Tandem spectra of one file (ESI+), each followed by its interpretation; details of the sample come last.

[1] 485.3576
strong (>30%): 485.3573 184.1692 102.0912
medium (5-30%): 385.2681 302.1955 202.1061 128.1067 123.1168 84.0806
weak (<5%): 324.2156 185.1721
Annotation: C26H49N2O6+; most likely C26H48N2O6 as [M+H]+. No structure assigned. Likely class: Piperidines. Retention 1.0 min.
Annotated peaks: 84.0806: C5H10N+; 102.0912: C5H12NO+; 123.1168: C9H15+; 128.1067: C7H14NO+; 184.1692: C11H22NO+; 202.1061: C9H16NO4+; 302.1955: C15H28NO5+; 324.2156: C18H30NO4+; 385.2681: C20H37N2O5+; 485.3573: precursor
Chance of each structure for C26H48N2O6 [M+H]+: CC1(C)CC(OC(=O)CCC(=O)OC2CC(C)(C)N(CCO)C(C)(C)C2)CC(C)(C)N1CCO: 0.49; CCON1C(C)(C)CC(OC(=O)CCC(=O)OC2CC(C)(C)N(OCC)C(C)(C)C2)CC1(C)C: 0.05; other: 0.46

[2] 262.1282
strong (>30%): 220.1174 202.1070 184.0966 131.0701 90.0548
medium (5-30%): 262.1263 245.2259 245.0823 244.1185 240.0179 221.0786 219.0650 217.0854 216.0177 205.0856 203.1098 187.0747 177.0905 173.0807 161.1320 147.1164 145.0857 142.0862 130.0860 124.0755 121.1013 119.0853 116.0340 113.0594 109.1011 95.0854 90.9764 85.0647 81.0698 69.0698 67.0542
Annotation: C11H20NO6+; most likely C11H19NO6 as [M+H]+. No structure assigned. Likely class: Carboxylic acids and derivatives. Retention 1.0 min.
Annotated peaks: 67.0542: C5H7+; 69.0698: C5H9+; 81.0698: C6H9+; 85.0647: C5H9O+; 90.0548: C3H8NO2+; 95.0854: C7H11+; 109.1011: C8H13+; 113.0594: C6H9O2+; 116.0340: C4H6NO3+; 119.0853: C9H11+; 121.1013: C9H13+; 124.0755: C7H10NO+; 130.0860: C6H12NO2+; 131.0701: C6H11O3+; 142.0862: C7H12NO2+; 145.0857: C7H13O3+; 173.0807: C8H13O4+ loss of C3H7NO2; 184.0966: C9H14NO3+ loss of C2H6O3; 202.1070: C9H16NO4+ loss of C2H4O2; 220.1174: C9H18NO5+ loss of C2H2O; 262.1263: precursor
Chance of each structure for C11H19NO6 [M+H]+: CC(=O)OCC(C)(C)C(O)C(=O)NCCC(=O)O (in silico): 0.13; CC(=O)OC(=O)CCNC(=O)C(O)C(C)(C)CO: 0.08; CC(=O)OC(C(=O)NCCC(=O)O)C(C)(C)CO (in silico): 0.04; other: 0.75

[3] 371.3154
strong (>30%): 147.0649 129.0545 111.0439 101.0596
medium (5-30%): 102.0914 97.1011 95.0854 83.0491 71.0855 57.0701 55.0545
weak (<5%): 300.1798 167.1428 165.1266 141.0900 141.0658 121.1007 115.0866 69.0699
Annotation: Level 3: C22H42O4 | [M+H]+ | Di(2-ethylhexyl) adipate or isomer | C(CCC(=O)OCC(CC)CCCC)CC(=O)OCC(CC)CCCC. Class: Fatty Acyls. Retention 1.0 min.
Annotated peaks: 55.0545: C4H7+; 57.0701: C4H9+; 71.0855: C5H11+; 83.0491: C5H7O+; 101.0596: C5H9O2+; 111.0439: C6H7O2+; 129.0545: C6H9O3+; 147.0649: C6H11O4+

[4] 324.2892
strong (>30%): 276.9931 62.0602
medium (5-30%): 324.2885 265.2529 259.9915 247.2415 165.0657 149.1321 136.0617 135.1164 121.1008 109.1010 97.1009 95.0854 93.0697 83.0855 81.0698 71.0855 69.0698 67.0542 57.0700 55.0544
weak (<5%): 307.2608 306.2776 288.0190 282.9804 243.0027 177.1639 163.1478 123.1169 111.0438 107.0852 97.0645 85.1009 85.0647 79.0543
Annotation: Level 3: NAE 18:2 | C20H37NO2 | [M+H]+. Retention 1.0 min.
Annotated peaks: 55.0544: C4H7+; 57.0700: C4H9+; 62.0602: C2H8NO+; 67.0542: C5H7+; 69.0698: C5H9+; 71.0855: C5H11+; 81.0698: C6H9+; 83.0855: C6H11+; 85.1009: C6H13+; 93.0697: C7H9+; 95.0854: C7H11+; 97.1009: C7H13+; 107.0852: C8H11+; 109.1010: C8H13+; 121.1008: C9H13+; 135.1164: C10H15+; 149.1321: C11H17+; 163.1478: C12H19+; 247.2415: C18H31+ loss of C2H7NO2; 265.2529: C18H33O+ loss of C2H5NO; 324.2885: precursor

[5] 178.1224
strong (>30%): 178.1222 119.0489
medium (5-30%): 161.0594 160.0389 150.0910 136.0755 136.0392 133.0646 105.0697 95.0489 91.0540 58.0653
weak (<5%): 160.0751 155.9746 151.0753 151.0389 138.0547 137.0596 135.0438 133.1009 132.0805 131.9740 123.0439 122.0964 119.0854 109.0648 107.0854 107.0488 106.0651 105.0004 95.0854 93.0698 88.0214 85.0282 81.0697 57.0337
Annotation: Ion formula C11H16NO+; adduct and structure open. Retention 1.0 min.
Annotated peaks: 57.0337: C3H5O+; 58.0653: C3H8N+; 81.0697: C6H9+ loss of C5H7NO; 91.0540: C7H7+ loss of C4H9NO; 93.0698: C7H9+ loss of C4H7NO; 95.0489: C6H7O+ loss of C5H9N; 95.0854: C7H11+ loss of C4H5NO; 105.0697: C8H9+ loss of C3H7NO; 106.0651: C7H8N+ loss of C4H8O; 107.0488: C7H7O+ loss of C4H9N; 107.0854: C8H11+ loss of C3H5NO; 109.0648: C7H9O+ loss of C4H7N; 119.0489: C8H7O+ loss of C3H9N; 119.0854: C9H11+ loss of C2H5NO; 122.0964: C8H12N+ loss of C3H4O; 132.0805: C9H10N+ loss of C2H6O; 133.0646: C9H9O+ loss of C2H7N; 133.1009: C10H13+ loss of CH3NO; 136.0755: C8H10NO+ loss of C3H6; 150.0910: C9H12NO+ loss of C2H4; 178.1222: precursor
Chance of each structure for C11H16NO [M]+: (2-formylphenyl)methyl-trimethylazanium, C[N+](C)(C)Cc1ccccc1C=O: 0.25; trimethyl(phenacyl)azanium, C[N+](C)(C)CC(=O)c1ccccc1: 0.04; (3-formylphenyl)methyl-trimethylazanium, C[N+](C)(C)Cc1cccc(C=O)c1: 0.03; other: 0.68

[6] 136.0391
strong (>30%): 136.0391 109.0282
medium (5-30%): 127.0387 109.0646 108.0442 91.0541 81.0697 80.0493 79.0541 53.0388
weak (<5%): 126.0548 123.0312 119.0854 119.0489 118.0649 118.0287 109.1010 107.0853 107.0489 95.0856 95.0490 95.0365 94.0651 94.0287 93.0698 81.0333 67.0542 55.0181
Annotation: Ion formula C7H6NO2+; adduct and structure open. Possibly formed in the source. Retention 1.0 min.
Annotated peaks: 53.0388: C4H5+ loss of C3HNO2; 55.0181: C3H3O+ loss of C4H3NO; 80.0493: C5H6N+ loss of C2O2; 81.0333: C5H5O+ loss of C2HNO; 94.0287: C5H4NO+ loss of C2H2O; 108.0442: C6H6NO+ loss of CO; 109.0282: C6H5O2+ loss of HCN; 118.0287: C7H4NO+ loss of H2O; 136.0391: precursor

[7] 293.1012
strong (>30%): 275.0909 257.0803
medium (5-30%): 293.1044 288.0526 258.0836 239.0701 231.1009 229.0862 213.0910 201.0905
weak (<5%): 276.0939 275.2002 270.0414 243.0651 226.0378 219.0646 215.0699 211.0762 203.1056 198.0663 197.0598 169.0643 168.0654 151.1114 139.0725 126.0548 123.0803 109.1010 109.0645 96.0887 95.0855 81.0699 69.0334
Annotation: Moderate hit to Altenuene, COc1cc(O)c2c(c1)C1=CC(O)C(O)CC1(C)OC2=O; C15H16O6 as [M+H]+. The formula is firmer than the structure. Belongs to Organoheterocyclic compounds / Benzopyrans. Retention 1.0 min.
Annotated peaks: 69.0334: C4H5O+; 169.0643: C12H9O+; 197.0598: C13H9O2+ loss of C2H8O4; 201.0905: C13H13O2+ loss of C2H4O4; 203.1056: C13H15O2+ loss of C2H2O4; 213.0910: C14H13O2+ loss of CH4O4; 215.0699: C13H11O3+ loss of C2H6O3; 229.0862: C14H13O3+ loss of CH2O2 + H2O; 231.1009: C14H15O3+ loss of CH2O3; 239.0701: C15H11O3+ loss of 3 H2O; 257.0803: C15H13O4+ loss of 2 H2O; 275.0909: C15H15O5+ loss of H2O; 293.1044: precursor

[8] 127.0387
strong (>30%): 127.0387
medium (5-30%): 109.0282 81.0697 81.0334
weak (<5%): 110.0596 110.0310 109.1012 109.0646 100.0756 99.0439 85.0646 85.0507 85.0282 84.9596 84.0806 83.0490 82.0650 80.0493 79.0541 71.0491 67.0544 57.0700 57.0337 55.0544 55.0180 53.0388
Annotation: Ion formula C6H7O3+; adduct and structure open. Retention 1.0 min.
Annotated peaks: 53.0388: C4H5+ loss of C2H2O3; 55.0544: C4H7+ loss of C2O3; 57.0337: C3H5O+ loss of C3H2O2; 71.0491: C4H7O+ loss of C2O2; 81.0334: C5H5O+ loss of CH2O2; 83.0490: C5H7O+ loss of CO2; 85.0282: C4H5O2+ loss of C2H2O; 99.0439: C5H7O2+ loss of CO; 109.0282: C6H5O2+ loss of H2O; 127.0387: precursor

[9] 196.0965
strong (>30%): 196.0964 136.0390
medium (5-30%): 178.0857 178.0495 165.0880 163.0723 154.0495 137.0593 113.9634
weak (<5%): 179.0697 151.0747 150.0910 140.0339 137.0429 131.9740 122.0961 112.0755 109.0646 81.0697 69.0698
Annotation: Ion formula C10H14NO3+; adduct and structure open. Retention 1.1 min.
Annotated peaks: 81.0697: C6H9+; 136.0390: C7H6NO2+ loss of C3H8O; 137.0593: C8H9O2+ loss of C2H5NO; 150.0910: C9H12NO+ loss of CH2O2; 154.0495: C7H8NO3+ loss of C3H6; 178.0857: C10H12NO2+ loss of H2O; 196.0964: precursor

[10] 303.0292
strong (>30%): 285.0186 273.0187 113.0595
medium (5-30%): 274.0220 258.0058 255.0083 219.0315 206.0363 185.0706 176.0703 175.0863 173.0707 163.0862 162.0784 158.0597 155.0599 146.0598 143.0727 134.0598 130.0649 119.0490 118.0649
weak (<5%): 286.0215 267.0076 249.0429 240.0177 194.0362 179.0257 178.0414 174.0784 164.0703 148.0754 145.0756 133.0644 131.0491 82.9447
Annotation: C12H13Cl2N2O3+; most likely C12H12Cl2N2O3 as [M+H]+. No structure assigned. Retention 1.1 min.
Annotated peaks: 113.0595: C6H9O2+; 118.0649: C8H8N+; 119.0490: C8H7O+; 130.0649: C9H8N+; 134.0598: C8H8NO+; 146.0598: C9H8NO+; 148.0754: C9H10NO+; 155.0599: C10H7N2+; 158.0597: C10H8NO+; 162.0784: C9H10N2O+•; 163.0862: C9H11N2O+; 164.0703: C9H10NO2+; 173.0707: C10H9N2O+; 175.0863: C10H11N2O+; 176.0703: C10H10NO2+; 185.0706: C11H9N2O+; 194.0362: C10H9ClNO+; 206.0363: C11H9ClNO+ loss of CH4ClNO2; 219.0315: C11H8ClN2O+ loss of CH5ClO2; 255.0083: C11H9Cl2N2O+ loss of CH4O2; 273.0187: C11H11Cl2N2O2+ loss of CH2O; 285.0186: C12H11Cl2N2O2+ loss of H2O

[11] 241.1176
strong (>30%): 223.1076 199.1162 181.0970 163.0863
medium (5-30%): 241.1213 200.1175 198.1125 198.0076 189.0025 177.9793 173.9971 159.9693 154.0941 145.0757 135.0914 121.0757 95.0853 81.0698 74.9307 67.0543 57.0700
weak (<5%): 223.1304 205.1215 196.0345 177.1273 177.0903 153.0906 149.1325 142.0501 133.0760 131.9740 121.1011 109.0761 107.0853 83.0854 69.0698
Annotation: C11H17N2O4+; most likely C11H16N2O4 as [M+H]+. No structure assigned. Retention 1.2 min.
Annotated peaks: 57.0700: C4H9+; 67.0543: C5H7+; 69.0698: C5H9+; 81.0698: C6H9+; 83.0854: C6H11+; 95.0853: C7H11+; 121.0757: C7H9N2+; 121.1011: C9H13+; 133.0760: C8H9N2+; 135.0914: C8H11N2+; 145.0757: C9H9N2+ loss of C2H8O4; 153.0906: C9H13O2+ loss of C2H4N2O2; 163.0863: C9H11N2O+ loss of C2H6O3; 181.0970: C9H13N2O2+ loss of C2H4O2; 198.1125: C10H16NO3+ loss of HNCO; 223.1076: C11H15N2O3+ loss of H2O

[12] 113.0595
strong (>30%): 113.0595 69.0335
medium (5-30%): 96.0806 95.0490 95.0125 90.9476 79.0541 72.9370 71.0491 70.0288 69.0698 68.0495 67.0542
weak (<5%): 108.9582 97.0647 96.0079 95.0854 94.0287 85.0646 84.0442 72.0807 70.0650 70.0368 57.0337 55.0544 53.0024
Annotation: Ion formula C6H9O2+; adduct and structure open. Retention 1.2 min.
Annotated peaks: 57.0337: C3H5O+ loss of C3H4O; 67.0542: C5H7+ loss of CH2O2; 69.0335: C4H5O+ loss of C2H4O; 69.0698: C5H9+ loss of CO2; 71.0491: C4H7O+ loss of C2H2O; 85.0646: C5H9O+ loss of CO; 95.0490: C6H7O+ loss of H2O; 113.0595: precursor
Chance of each structure for C6H10O3 [M+H-H2O]+: (Hydroxyethyl)methacrylate, C=C(C)C(=O)OCCO: 0.14; other: 0.86

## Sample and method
Source: Alternaria
Acquired on: Q Exactive
Study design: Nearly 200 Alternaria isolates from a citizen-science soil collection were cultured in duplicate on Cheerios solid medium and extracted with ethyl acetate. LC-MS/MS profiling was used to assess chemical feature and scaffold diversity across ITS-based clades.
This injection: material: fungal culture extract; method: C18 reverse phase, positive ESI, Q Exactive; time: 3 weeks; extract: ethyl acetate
Study: Chemical and Genetic Fungal Diversity
